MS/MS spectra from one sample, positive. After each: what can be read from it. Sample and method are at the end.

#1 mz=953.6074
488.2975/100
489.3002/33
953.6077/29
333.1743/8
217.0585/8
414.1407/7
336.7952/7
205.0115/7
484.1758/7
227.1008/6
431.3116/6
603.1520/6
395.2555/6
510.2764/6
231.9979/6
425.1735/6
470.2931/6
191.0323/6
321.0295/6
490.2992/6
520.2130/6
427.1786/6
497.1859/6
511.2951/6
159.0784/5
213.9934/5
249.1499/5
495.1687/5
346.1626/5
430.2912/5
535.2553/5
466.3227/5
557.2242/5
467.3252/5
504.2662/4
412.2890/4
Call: The ion is C52H86N2NaO12+. It comes off at 189 s.
Peaks:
- 953.6077: C52H86N2NaO12+ (precursor)
- 249.1499: C15H21O3+
- 213.9934: C5H5NNaO7+
- 159.0784: C9H12NaO+

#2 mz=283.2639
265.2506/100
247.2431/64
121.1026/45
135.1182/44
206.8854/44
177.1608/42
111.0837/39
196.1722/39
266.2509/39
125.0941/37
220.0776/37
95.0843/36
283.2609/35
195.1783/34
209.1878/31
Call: The ion is C18H35O2+. It comes off at 544 s.
Peaks:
- 283.2609: C18H35O2+ (precursor)
- 265.2506: C18H33O+ (loss of H2O)
- 247.2431: C18H31+ (loss of 2 H2O)
- 209.1878: C14H25O+ (loss of C4H10O)
- 135.1182: C10H15+
- 121.1026: C9H13+
- 95.0843: C7H11+

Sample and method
Species: Cyanobacteria
Acquired on: maXis
Preparation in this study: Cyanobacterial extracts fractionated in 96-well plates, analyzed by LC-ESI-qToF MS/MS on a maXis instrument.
Method: LC-ESI-qToF MS/MS, maXis
Study: Cyanobacteria
